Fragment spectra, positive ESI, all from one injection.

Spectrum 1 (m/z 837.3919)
mz=70.0657 int=169 C4H8N+
mz=95.0858 int=208 C7H11+
mz=97.0765 int=651 C5H9N2+
mz=98.0843 int=153
mz=99.0922 int=999 C5H11N2+
mz=101.1075 int=409 C5H13N2+
mz=107.0857 int=231 C8H11+
mz=123.0806 int=188 C8H11O+
mz=145.1011 int=146 C11H13+
mz=151.0756 int=324 C9H11O2+
mz=163.1119 int=235 C11H15O+
mz=179.1069 int=150 C11H15O2+
mz=218.2554 int=280
mz=371.1347 int=545
Which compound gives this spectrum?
Likely formula C43H56N4O13 ([M+H]+, ion C43H57N4O13+). Likely class: Naphthofurans. Estimated probability 0.92. Retention time: 6.9 min.

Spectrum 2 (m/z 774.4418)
mz=86.0465 int=41
mz=100.0762 int=31 C5H10NO+
mz=354.1791 int=17 C18H25N3NaO3+
mz=373.2105 int=29 C19H30N2NaO4+
mz=396.2257 int=52
mz=486.2948 int=40 C25H41N3NaO5+
mz=543.2948 int=174
mz=544.2972 int=46
mz=588.3130 int=33 C39H42NO4+ loss of C2H19N4NaO4
mz=614.3306 int=63 C33H45N5NaO5+ loss of C8H16O3
mz=615.3380 int=18 C30H48N4NaO8+ loss of C11H13N
mz=656.3746 int=31
mz=756.4341 int=37 C41H59N5NaO7+ loss of H2O
mz=774.4415 int=999 C41H61N5NaO8+ precursor
What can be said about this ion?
Likely formula C41H61N5O8 ([M+Na]+, ion C41H61N5NaO8+). Likely class: Carboxylic acids and derivatives. Estimated probability 0.97. Retention time: 7.0 min.

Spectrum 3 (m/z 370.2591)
mz=57.0707 int=115 C4H9+
mz=74.0970 int=999
mz=75.1004 int=32
mz=89.0604 int=34
mz=90.9773 int=22
mz=280.8134 int=23
mz=355.2181 int=31
mz=356.2248 int=31
Which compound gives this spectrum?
Composition C20H36NO5+; not identified further. Estimated probability 0.96. Retention time: 7.1 min.

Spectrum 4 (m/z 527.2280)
mz=74.0970 int=46
mz=93.0702 int=67 C7H9+
mz=105.0339 int=999 C7H5O+
mz=106.0372 int=81
mz=121.0646 int=47 C8H9O+
mz=121.1014 int=67 C9H13+
mz=133.0651 int=105 C9H9O+
mz=147.0442 int=52 C9H7O2+
mz=149.0960 int=67 C10H13O+
mz=177.0906 int=72 C11H13O2+
mz=207.1010 int=118 C12H15O3+
mz=216.7737 int=116
mz=317.1736 int=55
mz=345.1690 int=58
What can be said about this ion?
Composition C29H35O9+; not identified further. Estimated probability 1.00. Retention time: 7.1 min.

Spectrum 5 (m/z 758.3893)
mz=63.9172 int=8
mz=109.0652 int=6
mz=303.3359 int=9
mz=333.1056 int=7
mz=339.0910 int=6 C14H13F2N4O4+
mz=587.2659 int=10 C36H36F3NO3+•
mz=604.2822 int=18 C40H37F3NO+ loss of C3H14N4O3
mz=740.3788 int=55 C43H49F3N5O3+ loss of H2O
mz=741.3892 int=22 C43H50F3N5O3+•
mz=758.3892 int=999 C43H51F3N5O4+ precursor
Identity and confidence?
Formula only (level 4): C43H50F3N5O4, [M+H]+. Retention time: 7.6 min.

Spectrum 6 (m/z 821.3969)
mz=58.0659 int=152 C3H8N+
mz=70.0658 int=398 C4H8N+
mz=95.0860 int=192 C7H11+
mz=97.0765 int=714 C5H9N2+
mz=98.0844 int=999
mz=99.0923 int=609 C5H11N2+
mz=101.1078 int=488 C5H13N2+
mz=107.0859 int=128 C8H11+
mz=109.0651 int=84 C7H9O+
mz=123.0807 int=174 C8H11O+
mz=151.0755 int=229 C9H11O2+
mz=163.1119 int=151 C11H15O+
mz=380.1234 int=84
mz=397.1508 int=176
What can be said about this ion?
Composition C43H57N4O12+; not identified further. Likely class: Naphthofurans. Estimated probability 0.98. Retention time: 7.7 min.

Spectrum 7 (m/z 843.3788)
mz=95.0860 int=334 C7H11+
mz=97.0764 int=399 C5H9N2+
mz=99.0921 int=450 C5H11N2+
mz=190.0839 int=619 C9H13NNaO2+
mz=321.0482 int=382 C15H10N2NaO5+
mz=372.2148 int=403 C20H31NNaO4+
mz=404.2412 int=352 C21H35NNaO5+
mz=432.2369 int=288 C22H35NNaO6+
mz=685.2751 int=353
mz=745.2936 int=421 C38H46N2NaO12+ loss of C5H10N2
mz=753.3459 int=334
mz=783.3554 int=278
mz=813.3678 int=999 C42H54N4NaO11+ loss of CH2O
mz=843.3785 int=369 C43H56N4NaO12+ precursor
Identity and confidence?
Likely formula C43H56N4O12 ([M+Na]+, ion C43H56N4NaO12+). Likely class: Naphthofurans. Estimated probability 0.93. Retention time: 7.7 min.
Candidates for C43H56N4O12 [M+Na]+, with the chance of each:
  COC1C=COC2(C)Oc3c(C)c(O)c4c(c3C2=O)C(=O)C(C=NN2CCN(C)CC2)=C(NC(=O)C(C)=CC=CC(C)C(O)C(C)C(O)C(C)C(OC(C)=O)C1C)C4=O (30%)
  COC1C=COC2(C)Oc3c(C)c(O)c4c(O)c(c(C=NN=CN5CCCC5)c(O)c4c3C2=O)NC(=O)C(C)=CC=CC(C)C(O)C(C)C(O)C(C)C(OC(C)=O)C1C (4%)
  COC1C=COC2(C)OC3C#CC(=O)c4c(O)c(c(C=NN5CCN(C)CC5)c(O)c4C3=C2O)NC(=O)C(C)=CC=CC(C)C(O)C(C)C(O)C(C)C(OC(C)=O)C1C (4%)
  not listed (62%)

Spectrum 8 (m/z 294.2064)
mz=57.0707 int=37
mz=79.0549 int=55 C6H7+
mz=81.0703 int=44 C6H9+
mz=91.0551 int=37
mz=93.0702 int=126 C7H9+
mz=95.0863 int=41 C7H11+ loss of C10H17NO3
mz=105.0701 int=47 C8H9+ loss of C9H19NO3
mz=121.1010 int=36
mz=141.0699 int=999 C11H9+ loss of C6H19NO3
mz=142.0736 int=246
mz=145.1008 int=63 C11H13+ loss of C6H15NO3
mz=149.0236 int=59 C8H5O3+ loss of C9H23N
mz=185.1324 int=79 C14H17+ loss of C3H11NO3
mz=219.9252 int=65
Annotation?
Composition C17H28NO3+; not identified further. Estimated probability 1.00. Retention time: 7.8 min.

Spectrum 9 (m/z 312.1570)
mz=57.0706 int=102 C4H9+
mz=74.0971 int=999 C4H12N+
mz=81.0705 int=39
mz=90.9773 int=57
mz=123.8647 int=36
mz=163.1301 int=34
mz=169.1016 int=154 C13H13+ loss of C4H10NNaO3
mz=225.1614 int=48
mz=259.8773 int=44
mz=267.1761 int=55
mz=271.1303 int=293 C15H20NaO3+ loss of C2H3N
mz=272.1339 int=67
mz=303.3204 int=84
mz=310.1338 int=145
Best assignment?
Composition C17H23NNaO3+; not identified further. This ion alone may not settle the call. Estimated probability 0.96. Retention time: 7.9 min.

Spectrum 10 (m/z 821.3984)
mz=70.0660 int=334 C4H8N+
mz=95.0495 int=217 C6H7O+
mz=95.0860 int=365 C7H11+
mz=97.0766 int=628 C5H9N2+
mz=98.0845 int=999
mz=99.0924 int=584 C5H11N2+
mz=101.1077 int=558 C5H13N2+
mz=107.0863 int=245 C8H11+
mz=109.0648 int=154 C7H9O+
mz=123.0806 int=466 C8H11O+
mz=151.0754 int=606 C9H11O2+
mz=161.0963 int=196 C11H13O+
mz=163.1116 int=225 C11H15O+
mz=179.1063 int=157 C11H15O2+
Best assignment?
Likely formula C43H56N4O12 ([M+H]+, ion C43H57N4O12+). Likely class: Naphthofurans. Estimated probability 0.98. Retention time: 8.0 min.
Candidates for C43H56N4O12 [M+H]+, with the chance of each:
  COC1C=COC2(C)Oc3c(C)c(O)c4c(c3C2=O)C(=O)C(C=NN2CCN(C)CC2)=C(NC(=O)C(C)=CC=CC(C)C(O)C(C)C(O)C(C)C(OC(C)=O)C1C)C4=O (30%)
  not listed (70%)

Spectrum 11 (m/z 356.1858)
mz=57.0706 int=72 C4H9+
mz=69.0341 int=388 C4H5O+
mz=74.0971 int=999 C4H12N+
mz=90.9769 int=143
mz=91.0575 int=80
mz=165.0549 int=338 C9H9O3+ loss of C12H17NO
mz=166.0581 int=59
mz=217.0078 int=263
mz=255.0649 int=77 C15H11O4+ loss of C6H15N
mz=283.0966 int=562 C17H15O4+ loss of C4H11N
mz=284.0997 int=137
mz=287.0488 int=175
mz=308.8992 int=61
mz=335.9848 int=60
Which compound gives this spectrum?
Composition C21H26NO4+; not identified further. Estimated probability 0.98. Retention time: 8.3 min.

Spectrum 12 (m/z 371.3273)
mz=57.0705 int=83 C4H9+
mz=69.9045 int=23
mz=71.0861 int=29
mz=74.0971 int=243 C4H12N+
mz=89.0599 int=66
mz=95.0863 int=30
mz=124.0868 int=26
mz=133.0861 int=26
mz=268.2636 int=999 C17H34NO+ loss of C4H9NO2
mz=269.2668 int=158
mz=280.8132 int=60
mz=281.8144 int=30
mz=306.8918 int=26
Annotation?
Composition C21H43N2O3+; not identified further. Estimated probability 1.00. Retention time: 9.0 min.

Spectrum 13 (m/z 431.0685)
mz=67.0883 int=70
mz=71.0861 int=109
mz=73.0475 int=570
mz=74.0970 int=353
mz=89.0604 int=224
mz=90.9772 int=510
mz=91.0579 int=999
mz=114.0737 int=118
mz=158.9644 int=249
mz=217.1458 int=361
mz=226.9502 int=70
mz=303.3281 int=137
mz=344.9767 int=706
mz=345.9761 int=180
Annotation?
No annotation. Retention time: 9.1 min.

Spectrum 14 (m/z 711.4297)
mz=89.0600 int=87 C4H9O2+
mz=213.1956 int=64
mz=220.8301 int=149
mz=272.0546 int=193
mz=461.2869 int=676 C25H42NaO6+
mz=462.2904 int=143
mz=479.2980 int=928 C25H44NaO7+
mz=480.3000 int=238
mz=501.3185 int=106 C28H46NaO6+
mz=635.4011 int=81 C32H59O12+ loss of C4H5Na
mz=675.4056 int=73
mz=676.4073 int=89
mz=693.4180 int=335 C36H62NaO11+ loss of H2O
mz=711.4271 int=999 C36H64NaO12+ precursor
What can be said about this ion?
Likely formula C36H64O12 ([M+Na]+, ion C36H64NaO12+). Estimated probability 0.92. Retention time: 9.5 min.
Candidates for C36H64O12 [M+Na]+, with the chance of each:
  COC(C(C)C(=O)O)C(C)C1OC2(CCC(C)(C3CCC(C(C)O)(C4OC(C(O)C(C)CC(C)C(O)CO)CC4C)O3)O2)CC(O)C1C (9%)
  CCC1(C2OC(C(O)C(C)CC(C)C(O)CO)CC2CO)CCC(C2(C)CCC3(CC(O)C(C)C(C(C)C(OC)C(C)C(=O)O)O3)O2)O1 (7%)
  not listed (84%)

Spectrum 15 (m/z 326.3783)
mz=57.0706 int=42 C4H9+
mz=58.0657 int=12 C3H8N+
mz=67.0548 int=9
mz=69.0704 int=15 C5H9+
mz=71.0862 int=24 C5H11+
mz=74.0969 int=17 C4H12N+
mz=81.0703 int=23
mz=85.1015 int=13 C6H13+
mz=90.9769 int=10
mz=95.0164 int=19
mz=95.0859 int=17
mz=186.2219 int=115 C12H28N+ loss of C10H20
mz=187.2245 int=14
mz=326.3782 int=999 C22H48N+ precursor
Identity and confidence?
Composition C22H48N+; not identified further. Likely class: Organonitrogen compounds. Estimated probability 1.00. Retention time: 9.7 min.

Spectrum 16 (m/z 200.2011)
mz=55.9351 int=29
mz=57.0706 int=47 C4H9+ loss of C8H17NO
mz=71.0861 int=31 C5H11+ loss of C7H15NO
mz=72.0450 int=23 C3H6NO+ loss of C9H20
mz=74.0971 int=202 C4H12N+ loss of C8H14O
mz=83.0861 int=22 C6H11+ loss of C6H15NO
mz=88.0763 int=61 C4H10NO+ loss of C8H16
mz=100.0761 int=68 C5H10NO+ loss of C7H16
mz=102.0918 int=49 C5H12NO+ loss of C7H14
mz=116.1073 int=32 C6H14NO+ loss of C6H12
mz=128.9509 int=69
mz=135.9456 int=30
mz=146.9614 int=50
mz=200.2010 int=999 C12H26NO+ precursor
Annotation?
Likely formula C12H25NO ([M+H]+, ion C12H26NO+). Estimated probability 0.95. Retention time: 9.7 min.

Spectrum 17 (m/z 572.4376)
mz=57.0706 int=197 C4H9+
mz=64.9781 int=70
mz=71.0861 int=240 C5H11+
mz=73.0653 int=49 C4H9O+
mz=74.0972 int=326
mz=85.1018 int=249 C6H13+
mz=87.0443 int=92 C4H7O2+
mz=89.0603 int=999 C4H9O2+
mz=90.9774 int=43
mz=117.0914 int=48 C6H13O2+
mz=131.0708 int=52 C6H11O3+
mz=133.0862 int=399 C6H13O3+
mz=177.1121 int=70 C8H17O4+
mz=435.0132 int=34
Best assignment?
Composition C28H62NO10+; not identified further. Likely class: Organooxygen compounds. Estimated probability 1.00. Retention time: 9.9 min.

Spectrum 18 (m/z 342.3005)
mz=57.0705 int=102 C4H9+
mz=67.0551 int=40
mz=69.0704 int=41 C5H9+
mz=73.0476 int=129
mz=74.0971 int=999 C4H12N+
mz=75.1003 int=47
mz=81.0705 int=50 C6H9+
mz=89.0606 int=35
mz=91.0580 int=199
mz=95.0168 int=50
mz=95.0858 int=58 C7H11+
mz=97.1016 int=40 C7H13+
mz=98.9848 int=45
mz=109.1017 int=35
Annotation?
Composition C20H40NO3+; not identified further. Estimated probability 1.00. Retention time: 9.9 min.

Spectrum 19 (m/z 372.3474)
mz=57.0706 int=272 C4H9+
mz=67.0550 int=152 C5H7+
mz=69.0705 int=395 C5H9+
mz=71.0862 int=134 C5H11+
mz=74.0971 int=999
mz=81.0704 int=248 C6H9+
mz=83.0862 int=283 C6H11+
mz=89.0599 int=139
mz=90.9773 int=225
mz=95.0861 int=381 C7H11+
mz=97.1018 int=260 C7H13+
mz=109.1014 int=172 C8H13+
mz=220.0404 int=312
mz=283.2635 int=667 C18H35O2+ loss of C4H11NO
Best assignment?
Composition C22H46NO3+; not identified further. Estimated probability 1.00. Retention time: 10.1 min.

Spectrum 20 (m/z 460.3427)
mz=57.0707 int=107 C4H9+
mz=64.9029 int=50
mz=74.0971 int=999 C4H12N+
mz=75.1002 int=74
mz=89.0602 int=67
mz=90.9772 int=59
mz=133.0864 int=73
mz=303.3367 int=143
What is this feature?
Composition C28H46NO4+; not identified further. This ion alone may not settle the call. Estimated probability 0.93. Retention time: 10.1 min.

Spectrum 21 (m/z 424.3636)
mz=57.0706 int=296 C4H9+
mz=71.0862 int=251 C5H11+
mz=74.0971 int=442
mz=85.1018 int=141 C6H13+
mz=89.0603 int=999
mz=90.9771 int=49
mz=100.1126 int=171
mz=133.0862 int=413
mz=134.0898 int=40
mz=151.0970 int=40
mz=171.1493 int=51
mz=177.1123 int=59
mz=239.1488 int=106 C10H23O6+ loss of C12H27N
mz=252.2073 int=36
Which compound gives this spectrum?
Composition C22H50NO6+; not identified further. Likely class: Organooxygen compounds. Estimated probability 0.98. Retention time: 10.5 min.

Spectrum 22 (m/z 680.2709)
mz=93.0704 int=297 C7H9+
mz=95.0861 int=866 C7H11+
mz=107.0860 int=650 C8H11+
mz=109.0652 int=311 C7H9O+
mz=123.0807 int=699 C8H11O+
mz=151.0755 int=999 C9H11O2+
mz=179.1068 int=303 C11H15O2+
mz=288.0507 int=917 C14H10NO6+
mz=348.0869 int=367 C20H14NO5+
mz=349.0941 int=653 C20H15NO5+•
mz=350.1021 int=322 C20H16NO5+
mz=461.2882 int=441
mz=661.3929 int=838
mz=662.3962 int=286
Annotation?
Composition C36H42NO12+; not identified further. Estimated probability 0.92. Retention time: 10.5 min.

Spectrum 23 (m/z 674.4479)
mz=74.0970 int=208
mz=89.0603 int=228 C4H9O2+
mz=107.0860 int=294 C8H11+
mz=125.0964 int=999 C8H13O+
mz=133.0862 int=111 C6H13O3+
mz=149.0963 int=457 C10H13O+
mz=167.1067 int=125 C10H15O2+
mz=247.1692 int=196 C16H23O2+
mz=265.1800 int=284 C16H25O3+
mz=305.2106 int=129 C19H29O3+
mz=389.2689 int=116
mz=407.2799 int=170 C24H39O5+
mz=429.3008 int=114
mz=447.3108 int=297
Identity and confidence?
Composition C35H64NO11+; not identified further. Estimated probability 1.00. Retention time: 10.9 min.

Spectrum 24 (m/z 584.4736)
mz=57.0706 int=194 C4H9+
mz=71.0862 int=203 C5H11+
mz=73.0291 int=26
mz=73.0655 int=41 C4H9O+
mz=74.0971 int=216
mz=83.0863 int=27
mz=85.1018 int=121 C6H13+
mz=87.0447 int=51 C4H7O2+
mz=89.0603 int=999 C4H9O2+
mz=90.0635 int=40
mz=111.0809 int=37
mz=133.0861 int=425 C6H13O3+
mz=177.1122 int=90 C8H17O4+
mz=439.3192 int=25
Identity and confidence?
Composition C30H66NO9+; not identified further. Likely class: Organooxygen compounds. Estimated probability 1.00. Retention time: 10.9 min.

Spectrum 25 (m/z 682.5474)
mz=55.0549 int=104 C4H7+
mz=57.0706 int=215 C4H9+
mz=64.9782 int=113
mz=69.0706 int=268 C5H9+
mz=71.0861 int=112 C5H11+
mz=74.0972 int=342
mz=83.0861 int=242 C6H11+
mz=89.0603 int=999
mz=95.0860 int=143 C7H11+
mz=97.1016 int=217 C7H13+
mz=129.9879 int=105
mz=133.0862 int=398
mz=177.1123 int=105
mz=663.3979 int=91
Which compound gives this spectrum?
Composition C36H76NO10+; not identified further. Likely class: Organooxygen compounds. Estimated probability 0.91. Retention time: 11.4 min.

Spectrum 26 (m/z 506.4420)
mz=55.0550 int=84 C4H7+
mz=57.0706 int=134 C4H9+
mz=69.0706 int=193 C5H9+
mz=71.0863 int=79 C5H11+
mz=74.0971 int=334
mz=81.0704 int=71 C6H9+
mz=83.0863 int=188 C6H11+
mz=89.0603 int=999
mz=95.0860 int=85 C7H11+
mz=97.1016 int=243 C7H13+
mz=111.1172 int=103 C8H15+
mz=133.0862 int=397
mz=177.1122 int=78
mz=239.1490 int=66 C10H23O6+
What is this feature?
Composition C28H60NO6+; not identified further. Likely class: Organooxygen compounds. Estimated probability 1.00. Retention time: 11.4 min.

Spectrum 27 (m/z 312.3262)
mz=57.0706 int=102 C4H9+
mz=69.0705 int=47 C5H9+
mz=71.0863 int=43 C5H11+
mz=72.0815 int=27 C4H10N+
mz=74.0608 int=37 C3H8NO+
mz=74.0971 int=239 C4H12N+
mz=88.0762 int=139 C4H10NO+
mz=90.9771 int=66
mz=95.0863 int=32 C7H11+
mz=97.1018 int=27 C7H13+
mz=102.0919 int=76 C5H12NO+
mz=116.1071 int=46 C6H14NO+ loss of C14H28
mz=175.0343 int=143
mz=312.3265 int=999 C20H42NO+ precursor
What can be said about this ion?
Likely formula C20H41NO ([M+H]+, ion C20H42NO+). Estimated probability 0.94. Retention time: 11.7 min.

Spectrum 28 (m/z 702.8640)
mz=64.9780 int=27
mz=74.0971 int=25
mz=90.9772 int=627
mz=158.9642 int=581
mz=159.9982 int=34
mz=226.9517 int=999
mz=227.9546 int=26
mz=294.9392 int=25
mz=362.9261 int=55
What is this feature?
Unknown. Retention time: 11.9 min.

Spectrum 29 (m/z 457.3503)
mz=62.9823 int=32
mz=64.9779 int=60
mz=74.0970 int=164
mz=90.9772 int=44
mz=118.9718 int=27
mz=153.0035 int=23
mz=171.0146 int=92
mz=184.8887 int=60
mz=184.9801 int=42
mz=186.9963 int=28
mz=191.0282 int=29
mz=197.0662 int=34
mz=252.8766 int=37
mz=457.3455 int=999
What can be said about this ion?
Not annotated. Retention time: 12.1 min.

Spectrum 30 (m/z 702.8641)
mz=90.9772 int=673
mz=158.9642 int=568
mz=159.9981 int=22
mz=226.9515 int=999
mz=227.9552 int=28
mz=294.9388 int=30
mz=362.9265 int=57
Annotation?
No confident match or formula. Retention time: 13.3 min.

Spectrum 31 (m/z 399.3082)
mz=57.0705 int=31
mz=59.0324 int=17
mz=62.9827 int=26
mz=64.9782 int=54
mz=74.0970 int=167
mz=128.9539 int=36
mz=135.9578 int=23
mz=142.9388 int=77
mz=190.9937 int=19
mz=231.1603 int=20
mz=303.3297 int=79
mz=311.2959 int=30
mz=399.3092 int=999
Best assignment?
Not annotated. Retention time: 13.4 min.

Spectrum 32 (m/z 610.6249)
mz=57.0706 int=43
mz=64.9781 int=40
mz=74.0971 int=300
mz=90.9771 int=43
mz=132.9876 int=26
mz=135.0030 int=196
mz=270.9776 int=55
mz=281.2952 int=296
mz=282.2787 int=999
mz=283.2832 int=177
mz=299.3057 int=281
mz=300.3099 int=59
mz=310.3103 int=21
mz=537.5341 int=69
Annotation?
Unassigned. Retention time: 13.8 min.

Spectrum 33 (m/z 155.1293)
mz=57.0455 int=317 C2H5N2+ loss of C5H10N2
mz=70.0658 int=323 C4H8N+ loss of C3H7N3
mz=72.0815 int=422 C4H10N+ loss of C3H5N3
mz=95.0610 int=176 C5H7N2+ loss of C2H8N2
mz=97.0766 int=233 C5H9N2+ loss of C2H6N2
mz=98.0719 int=685 C4H8N3+ loss of C3H7N
mz=109.0765 int=213 C6H9N2+ loss of CH6N2
mz=110.0719 int=185 C5H8N3+ loss of C2H7N
mz=111.0920 int=466 C6H11N2+ loss of CH4N2
mz=112.0874 int=621 C5H10N3+ loss of C2H5N
mz=113.1075 int=404 C6H13N2+ loss of CH2N2
mz=114.1030 int=337 C5H12N3+ loss of C2H3N
mz=153.1138 int=513
mz=155.1293 int=999 C7H15N4+ precursor
What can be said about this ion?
Composition C7H15N4+; not identified further. Estimated probability 0.99. Retention time: 14.4 min.

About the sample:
Mass spectrometer: Q Exactive HF
Preparation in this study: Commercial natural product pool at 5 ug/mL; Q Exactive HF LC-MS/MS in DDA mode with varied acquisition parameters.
Material: commercial natural products pool
Method: DDA, isolation window setting 4
Dose: 5 ug/mL
Title: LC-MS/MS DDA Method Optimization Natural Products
